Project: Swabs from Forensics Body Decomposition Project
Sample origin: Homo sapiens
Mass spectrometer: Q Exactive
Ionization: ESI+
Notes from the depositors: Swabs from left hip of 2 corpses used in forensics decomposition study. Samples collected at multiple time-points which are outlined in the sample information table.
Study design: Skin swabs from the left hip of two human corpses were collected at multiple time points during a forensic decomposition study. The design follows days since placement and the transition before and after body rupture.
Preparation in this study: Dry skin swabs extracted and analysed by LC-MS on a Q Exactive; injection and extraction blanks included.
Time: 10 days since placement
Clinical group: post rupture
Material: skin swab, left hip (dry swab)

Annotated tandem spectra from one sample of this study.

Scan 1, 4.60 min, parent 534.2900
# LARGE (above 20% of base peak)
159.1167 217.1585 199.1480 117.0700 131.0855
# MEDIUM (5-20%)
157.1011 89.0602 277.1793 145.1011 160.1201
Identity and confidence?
C25H44NO11+; most likely C25H40O11 as [M+NH4]+. No structure assigned. (p = 0.99).
Annotated peaks: 89.0602 C4H9O2+; 117.0700 C9H9+; 131.0855 C10H11+; 145.1011 C11H13+; 157.1011 C12H13+; 159.1167 C12H15+; 199.1480 C15H19+; 217.1585 C15H21O+; 277.1793 C17H25O3+

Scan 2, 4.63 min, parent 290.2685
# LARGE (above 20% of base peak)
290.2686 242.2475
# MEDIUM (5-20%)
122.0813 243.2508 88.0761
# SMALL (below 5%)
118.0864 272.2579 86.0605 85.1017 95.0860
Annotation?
The ion is C16H36NO3+. Class: Organonitrogen compounds. (p = 0.99).
Annotated peaks: 88.0761 C4H10NO+; 118.0864 C5H12NO2+ (loss of C11H24O); 122.0813 C4H12NO3+ (loss of C12H24); 242.2475 C15H32NO+ (loss of CH4O2); 272.2579 C16H34NO2+ (loss of H2O); 290.2686 C16H36NO3+ precursor

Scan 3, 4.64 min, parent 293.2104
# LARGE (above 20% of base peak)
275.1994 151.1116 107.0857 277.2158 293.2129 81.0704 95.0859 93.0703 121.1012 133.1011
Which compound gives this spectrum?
The ion is C18H29O3+. Class: Fatty Acyls. (p = 1.00).
Annotated peaks: 81.0704 C6H9+; 93.0703 C7H9+; 95.0859 C7H11+ (loss of C11H18O3); 107.0857 C8H11+ (loss of C10H18O3); 121.1012 C9H13+ (loss of C9H16O3); 151.1116 C10H15O+ (loss of C8H14O2); 275.1994 C18H27O2+ (loss of H2O); 293.2129 C18H29O3+ precursor

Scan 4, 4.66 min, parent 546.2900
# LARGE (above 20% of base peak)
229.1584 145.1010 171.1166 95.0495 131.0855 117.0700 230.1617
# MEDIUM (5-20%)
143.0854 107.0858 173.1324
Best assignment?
C26H44NO11+; most likely C26H40O11 as [M+NH4]+. No structure assigned. (p = 0.99).
Annotated peaks: 95.0495 C6H7O+; 107.0858 C8H11+; 117.0700 C9H9+; 131.0855 C10H11+; 143.0854 C11H11+; 145.1010 C11H13+; 171.1166 C13H15+; 173.1324 C13H17+; 229.1584 C16H21O+

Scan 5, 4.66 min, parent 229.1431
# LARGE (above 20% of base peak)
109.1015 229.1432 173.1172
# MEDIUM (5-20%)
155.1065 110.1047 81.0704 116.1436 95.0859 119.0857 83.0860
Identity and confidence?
C12H21O4+; most likely C12H20O4 as [M+H]+. No structure assigned. (p = 0.91).
Annotated peaks: 81.0704 C6H9+ (loss of C6H12O4); 83.0860 C6H11+ (loss of C6H10O4); 95.0859 C7H11+ (loss of C5H10O4); 109.1015 C8H13+ (loss of C4H8O4); 119.0857 C9H11+ (loss of C3H10O4); 155.1065 C9H15O2+ (loss of C3H6O2); 173.1172 C9H17O3+ (loss of C3H4O); 229.1432 C12H21O4+ precursor

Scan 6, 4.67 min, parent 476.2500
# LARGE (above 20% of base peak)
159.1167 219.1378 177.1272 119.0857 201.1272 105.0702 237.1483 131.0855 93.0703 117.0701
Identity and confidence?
C22H38NO10+; most likely C22H34O10 as [M+NH4]+. No structure assigned. (p = 0.98).
Annotated peaks: 93.0703 C7H9+; 105.0702 C8H9+; 117.0701 C9H9+; 119.0857 C9H11+; 131.0855 C10H11+; 159.1167 C12H15+; 177.1272 C12H17O+; 201.1272 C14H17O+; 219.1378 C14H19O2+; 237.1483 C14H21O3+

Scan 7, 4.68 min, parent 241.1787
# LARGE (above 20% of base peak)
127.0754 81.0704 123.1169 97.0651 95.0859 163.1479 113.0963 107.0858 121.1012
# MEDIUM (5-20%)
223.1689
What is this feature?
The ion is C14H25O3+. (p = 0.99).
Annotated peaks: 81.0704 C6H9+ (loss of C8H16O3); 95.0859 C7H11+ (loss of C7H14O3); 97.0651 C6H9O+ (loss of C8H16O2); 107.0858 C8H11+ (loss of C6H14O3); 113.0963 C7H13O+ (loss of C7H12O2); 121.1012 C9H13+ (loss of C5H12O3); 123.1169 C9H15+ (loss of C5H10O3); 127.0754 C7H11O2+ (loss of C7H14O); 163.1479 C12H19+ (loss of C2H6O3); 223.1689 C14H23O2+ (loss of H2O)

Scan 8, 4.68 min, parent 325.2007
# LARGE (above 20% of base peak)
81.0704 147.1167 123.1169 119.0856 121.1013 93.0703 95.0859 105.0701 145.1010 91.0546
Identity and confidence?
The ion is C18H29O5+. Another ion of the same compound would help confirm this. (p = 0.93).
Annotated peaks: 81.0704 C6H9+; 91.0546 C7H7+; 93.0703 C7H9+; 95.0859 C7H11+; 105.0701 C8H9+; 119.0856 C9H11+; 121.1013 C9H13+; 123.1169 C9H15+; 145.1010 C11H13+ (loss of C7H16O5); 147.1167 C11H15+ (loss of C7H14O5)

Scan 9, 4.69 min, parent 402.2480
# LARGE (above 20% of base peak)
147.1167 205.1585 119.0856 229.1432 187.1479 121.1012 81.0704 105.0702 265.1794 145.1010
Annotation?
C20H36NO7+; most likely C20H32O7 as [M+NH4]+. No structure assigned. (p = 0.97).
Annotated peaks: 81.0704 C6H9+; 105.0702 C8H9+; 119.0856 C9H11+; 121.1012 C9H13+; 145.1010 C11H13+; 147.1167 C11H15+; 187.1479 C14H19+; 205.1585 C14H21O+ (loss of C6H15NO6); 229.1432 C12H21O4+ (loss of C8H15NO3); 265.1794 C16H25O3+ (loss of C4H11NO4)

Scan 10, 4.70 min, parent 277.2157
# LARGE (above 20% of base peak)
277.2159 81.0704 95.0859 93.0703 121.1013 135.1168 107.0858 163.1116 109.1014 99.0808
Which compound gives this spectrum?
The ion is C18H29O2+. (p = 1.00).
Annotated peaks: 81.0704 C6H9+ (loss of C12H20O2); 93.0703 C7H9+ (loss of C11H20O2); 95.0859 C7H11+ (loss of C11H18O2); 99.0808 C6H11O+ (loss of C12H18O); 107.0858 C8H11+ (loss of C10H18O2); 109.1014 C8H13+ (loss of C10H16O2); 121.1013 C9H13+ (loss of C9H16O2); 135.1168 C10H15+ (loss of C8H14O2); 163.1116 C11H15O+ (loss of C7H14O); 277.2159 C18H29O2+ precursor

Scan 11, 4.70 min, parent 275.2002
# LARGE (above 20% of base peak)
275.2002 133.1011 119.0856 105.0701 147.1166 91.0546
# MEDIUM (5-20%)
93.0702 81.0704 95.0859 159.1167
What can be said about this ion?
The ion is C18H27O2+. Class: Fatty Acyls. May be an in-source fragment. (p = 1.00).
Annotated peaks: 81.0704 C6H9+ (loss of C12H18O2); 91.0546 C7H7+ (loss of C11H20O2); 93.0702 C7H9+ (loss of C11H18O2); 95.0859 C7H11+ (loss of C11H16O2); 105.0701 C8H9+ (loss of C10H18O2); 119.0856 C9H11+ (loss of C9H16O2); 147.1166 C11H15+ (loss of C7H12O2); 159.1167 C12H15+ (loss of C6H12O2); 275.2002 C18H27O2+ precursor

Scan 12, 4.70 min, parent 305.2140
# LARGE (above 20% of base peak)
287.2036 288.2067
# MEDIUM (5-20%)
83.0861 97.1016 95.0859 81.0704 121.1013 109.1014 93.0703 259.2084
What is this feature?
C16H33O3S+; most likely C16H32O3S as [M+H]+. No structure assigned. (p = 0.92).
Annotated peaks: 81.0704 C6H9+; 83.0861 C6H11+; 93.0703 C7H9+; 95.0859 C7H11+; 97.1016 C7H13+; 109.1014 C8H13+ (loss of C8H20O3S); 121.1013 C9H13+ (loss of C7H20O3S); 259.2084 C15H31OS+ (loss of CH2O2); 287.2036 C16H31O2S+ (loss of H2O)

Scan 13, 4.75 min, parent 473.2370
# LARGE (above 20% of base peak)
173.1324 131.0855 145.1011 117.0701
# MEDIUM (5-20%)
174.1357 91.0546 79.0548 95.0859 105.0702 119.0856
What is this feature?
The ion is C23H37O10+. (p = 0.99).
Annotated peaks: 79.0548 C6H7+; 91.0546 C7H7+; 95.0859 C7H11+; 105.0702 C8H9+; 117.0701 C9H9+; 119.0856 C9H11+; 131.0855 C10H11+; 145.1011 C11H13+; 173.1324 C13H17+

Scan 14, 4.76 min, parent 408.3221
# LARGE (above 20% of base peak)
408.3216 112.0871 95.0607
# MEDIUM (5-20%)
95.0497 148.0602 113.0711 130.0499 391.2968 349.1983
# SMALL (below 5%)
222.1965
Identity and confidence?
C23H42N3O3+; most likely C23H41N3O3 as [M+H]+. No structure assigned. (p = 0.78).
Structure candidates for C23H41N3O3 [M+H]+, most likely first: CCCCCCCCCCCCCCCCC(=O)NC(Cc1ncc[nH]1)C(=O)O (0.17); 2-(heptadecanoylamino)-3-(1H-imidazol-5-yl)propanoic acid, CCCCCCCCCCCCCCCCC(=O)NC(Cc1cnc[nH]1)C(=O)O (in silico) (0.06); none of these (0.77)
Annotated peaks: 95.0497 C6H7O+; 95.0607 C5H7N2+; 112.0871 C5H10N3+; 113.0711 C5H9N2O+; 130.0499 C5H8NO3+; 222.1965 C13H24N3+ (loss of C10H18O3); 391.2968 C23H39N2O3+ (loss of NH3); 408.3216 C23H42N3O3+ precursor

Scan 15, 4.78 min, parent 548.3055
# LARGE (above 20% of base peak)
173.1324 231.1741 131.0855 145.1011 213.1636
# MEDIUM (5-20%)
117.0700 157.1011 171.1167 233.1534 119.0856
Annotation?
C26H46NO11+; most likely C26H42O11 as [M+NH4]+. No structure assigned. (p = 0.95).
Annotated peaks: 117.0700 C9H9+; 119.0856 C9H11+; 131.0855 C10H11+; 145.1011 C11H13+; 157.1011 C12H13+; 171.1167 C13H15+; 173.1324 C13H17+; 213.1636 C16H21+; 231.1741 C16H23O+; 233.1534 C15H21O2+

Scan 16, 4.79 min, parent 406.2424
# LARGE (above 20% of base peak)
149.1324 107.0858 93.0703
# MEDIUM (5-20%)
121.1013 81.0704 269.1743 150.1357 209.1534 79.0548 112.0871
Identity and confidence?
C19H36NO8+; most likely C19H32O8 as [M+NH4]+. No structure assigned. Class: Carboxylic acids and derivatives. (p = 0.98).
Annotated peaks: 79.0548 C6H7+; 81.0704 C6H9+; 93.0703 C7H9+; 107.0858 C8H11+; 121.1013 C9H13+; 149.1324 C11H17+; 209.1534 C13H21O2+ (loss of C6H15NO6); 269.1743 C15H25O4+ (loss of C4H11NO4)

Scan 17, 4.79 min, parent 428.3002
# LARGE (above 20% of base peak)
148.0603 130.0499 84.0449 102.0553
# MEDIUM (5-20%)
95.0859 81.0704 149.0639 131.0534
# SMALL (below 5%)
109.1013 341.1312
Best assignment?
C23H42NO6+; most likely C23H41NO6 as [M+H]+. No structure assigned. Class: Carboxylic acids and derivatives. (p = 0.94).
Annotated peaks: 81.0704 C6H9+; 84.0449 C4H6NO+; 95.0859 C7H11+; 102.0553 C4H8NO2+; 109.1013 C8H13+; 130.0499 C5H8NO3+; 148.0603 C5H10NO4+

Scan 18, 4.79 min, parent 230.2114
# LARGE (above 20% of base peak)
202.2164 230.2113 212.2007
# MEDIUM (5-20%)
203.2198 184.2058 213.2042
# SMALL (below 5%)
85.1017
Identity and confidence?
C13H28NO2+; most likely C13H27NO2 as [M+H]+. No structure assigned. (p = 0.98).
Annotated peaks: 85.1017 C6H13+ (loss of C7H15NO2); 184.2058 C12H26N+ (loss of CH2O2); 202.2164 C12H28NO+ (loss of CO); 212.2007 C13H26NO+ (loss of H2O); 230.2113 C13H28NO2+ precursor

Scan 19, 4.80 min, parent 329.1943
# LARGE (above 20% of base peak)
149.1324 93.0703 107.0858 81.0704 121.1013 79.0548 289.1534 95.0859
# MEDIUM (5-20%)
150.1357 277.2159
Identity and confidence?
C17H29O6+; most likely C17H28O6 as [M+H]+. No structure assigned. (p = 0.92).
Annotated peaks: 79.0548 C6H7+; 81.0704 C6H9+; 93.0703 C7H9+; 95.0859 C7H11+; 107.0858 C8H11+; 121.1013 C9H13+; 149.1324 C11H17+ (loss of C6H12O6)

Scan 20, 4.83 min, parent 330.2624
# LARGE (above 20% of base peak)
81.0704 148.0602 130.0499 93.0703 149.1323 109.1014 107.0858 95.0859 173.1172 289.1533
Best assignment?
The ion is C18H36NO4+. (p = 0.98).
Annotated peaks: 81.0704 C6H9+; 93.0703 C7H9+; 95.0859 C7H11+; 107.0858 C8H11+; 109.1014 C8H13+; 149.1323 C11H17+ (loss of C7H19NO4); 173.1172 C9H17O3+ (loss of C9H19NO)
